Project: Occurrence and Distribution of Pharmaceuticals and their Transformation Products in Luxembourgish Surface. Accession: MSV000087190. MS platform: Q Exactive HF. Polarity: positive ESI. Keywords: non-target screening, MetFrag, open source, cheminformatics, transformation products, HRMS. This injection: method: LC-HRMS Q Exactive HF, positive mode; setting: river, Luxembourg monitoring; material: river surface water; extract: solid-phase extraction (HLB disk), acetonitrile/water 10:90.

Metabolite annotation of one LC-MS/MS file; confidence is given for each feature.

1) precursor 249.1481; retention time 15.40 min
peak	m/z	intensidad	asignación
1	249.148	999	C15H21O3+ precursor
2	231.174	206
3	231.138	407	C15H19O2+ loss of H2O
4	231.101	180
5	203.143	288	C14H19O+ loss of CH2O2
6	203.107	147	C13H15O2+ loss of C2H6O
7	189.127	278	C13H17O+ loss of C2H4O2
8	175.112	142	C12H15O+ loss of C3H6O2
9	161.132	116	C12H17+ loss of C3H4O3
10	161.096	565	C11H13O+ loss of C4H8O2
Result: Ion C15H21O3+, likely [M+H]+ of C15H20O3; structure open. Class: Prenol lipids.

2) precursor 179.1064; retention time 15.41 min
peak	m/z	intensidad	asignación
1	179.107	999	C11H15O2+ precursor
2	161.132	66
3	161.096	225	C11H13O+ loss of H2O
4	151.112	104	C10H15O+ loss of CO
5	137.096	100	C9H13O+ loss of C2H2O
6	133.101	298	C10H13+ loss of CH2O2
7	119.085	147	C9H11+ loss of C2H4O2
8	107.085	95	C8H11+ loss of C3H4O2
9	105.070	62	C8H9+ loss of C3H6O2
10	93.070	56	C7H9+ loss of C4H6O2
Result: Ion formula C11H15O2+; adduct and structure open.

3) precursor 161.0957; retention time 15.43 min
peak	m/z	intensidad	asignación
1	161.096	999	C11H13O+ precursor
2	146.974	19
3	143.086	44	C11H11+ loss of H2O
4	133.101	140	C10H13+ loss of CO
5	133.065	185	C9H9O+ loss of C2H4
6	129.055	15
7	119.086	104	C9H11+ loss of C2H2O
8	105.070	104	C8H9+ loss of C3H4O
9	101.060	17
10	91.054	21	C7H7+ loss of C4H6O
Result: Ion formula C11H13O+; adduct and structure open.

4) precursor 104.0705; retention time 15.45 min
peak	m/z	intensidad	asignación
1	104.071	330	C4H10NO2+ precursor
2	87.068	36
3	86.096	33
4	86.060	137	C4H8NO+ loss of H2O
5	76.076	49	C3H10NO+ loss of CO
6	74.060	69	C3H8NO+ loss of CH2O
7	72.044	184	C3H6NO+ loss of CH4O
8	58.065	219	C3H8N+ loss of CH2O2
9	57.034	63	C3H5O+ loss of CH5NO
10	56.050	999	C3H6N+ loss of CH4O2
Result: Ion formula C4H10NO2+; adduct and structure open. May be an in-source fragment.

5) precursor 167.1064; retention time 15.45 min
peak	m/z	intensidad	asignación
1	167.107	999	C10H15O2+ precursor
2	149.096	270	C10H13O+ loss of H2O
3	139.112	102	C9H15O+ loss of CO
4	125.060	76	C7H9O2+ loss of C3H6
5	121.101	545	C9H13+ loss of CH2O2
6	107.086	277	C8H11+ loss of C2H4O2
7	106.964	71
8	93.070	201	C7H9+ loss of C3H6O2
9	84.960	144
10	81.070	75	C6H9+ loss of C4H6O2
Result: Ion C10H15O2+, likely [M+H]+ of C10H14O2; structure open.

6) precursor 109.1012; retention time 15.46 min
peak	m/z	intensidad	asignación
1	109.101	999	C8H13+ precursor
2	107.049	44
3	95.049	27
4	94.041	129
5	91.054	67
6	81.070	431	C6H9+ loss of C2H4
7	79.054	113	C6H7+ loss of C2H6
8	67.054	723	C5H7+ loss of C3H6
9	55.054	49	C4H7+ loss of C4H6
10	53.039	29
Result: Ion formula C8H13+; adduct and structure open.

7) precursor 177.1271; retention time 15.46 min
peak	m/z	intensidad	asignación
1	177.127	999	C12H17O+ precursor
2	159.117	158	C12H15+ loss of H2O
3	159.080	153
4	149.096	113	C10H13O+ loss of C2H4
5	135.117	67	C10H15+ loss of C2H2O
6	135.080	67	C9H11O+ loss of C3H6
7	131.085	173	C10H11+ loss of C2H6O
8	121.101	79	C9H13+ loss of C3H4O
9	107.086	63	C8H11+ loss of C4H6O
10	93.070	58	C7H9+ loss of C5H8O
Result: Ion formula C12H17O+; adduct and structure open.

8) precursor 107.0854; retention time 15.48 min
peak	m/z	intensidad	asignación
1	107.086	999	C8H11+ precursor
2	105.070	343
3	95.049	67
4	91.054	654	C7H7+ loss of CH4
5	80.049	24
6	79.054	455	C6H7+ loss of C2H4
7	67.054	25
8	65.039	27	C5H5+ loss of C3H6
9	53.039	24
Result: Ion formula C8H11+; adduct and structure open.

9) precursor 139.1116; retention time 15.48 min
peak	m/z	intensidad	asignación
1	139.112	999	C9H15O+ precursor
2	125.071	62
3	121.101	132	C9H13+ loss of H2O
4	121.065	69
5	97.065	134	C6H9O+ loss of C3H6
6	95.086	122	C7H11+ loss of C2H4O
7	93.070	157	C7H9+ loss of C2H6O
8	83.049	96	C5H7O+ loss of C4H8
9	79.054	53	C6H7+ loss of C3H8O
10	69.034	202	C4H5O+ loss of C5H10
Result: Ion formula C9H15O+; adduct and structure open.

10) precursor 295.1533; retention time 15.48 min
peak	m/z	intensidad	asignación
1	295.152	999	C16H23O5+ precursor
2	277.143	524	C16H21O4+ loss of H2O
3	263.127	97
4	259.133	158	C16H19O3+ loss of 2 H2O
5	249.148	289	C15H21O3+ loss of CH2O2
6	235.133	126	C14H19O3+ loss of C2H4O2
7	231.138	264	C15H19O2+ loss of CH2O2 + H2O
8	217.122	157	C14H17O2+ loss of C2H6O3
9	175.111	95	C12H15O+
10	121.101	95	C9H13+
Result: Level 3: related to the [M+H-H2O]+ ion of artemisinin, CC1CCC2C(C)C(=O)OC3OC4(C)CCC1C32OO4, with +CH2O (+30.0106 Da). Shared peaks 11, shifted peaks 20. That gives C16H23O5+. Treat the relationship as a lead only.

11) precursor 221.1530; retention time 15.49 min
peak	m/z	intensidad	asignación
1	221.153	999	C14H21O2+ precursor
2	203.143	499	C14H19O+ loss of H2O
3	203.107	285
4	175.148	291	C13H19+ loss of CH2O2
5	175.112	299	C12H15O+ loss of C2H6O
6	165.055	216
7	161.132	428	C12H17+ loss of C2H4O2
8	161.096	271	C11H13O+ loss of C3H8O
9	147.117	240	C11H15+ loss of C3H6O2
10	119.086	229	C9H11+
Result: Ion formula C14H21O2+; adduct and structure open.

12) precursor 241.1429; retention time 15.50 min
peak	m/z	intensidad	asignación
1	241.143	380	C13H21O4+ precursor
2	223.133	999	C13H19O3+ loss of H2O
3	223.112	358
4	205.122	359	C13H17O2+ loss of 2 H2O
5	195.138	542	C12H19O2+ loss of CH2O2
6	195.117	348
7	181.122	976	C11H17O2+ loss of C2H4O2
8	163.112	352	C11H15O+ loss of C2H6O3
9	121.101	378	C9H13+
10	107.086	331	C8H11+
Result: Ion C13H21O4+, likely [M+H]+ of C13H20O4; structure open.
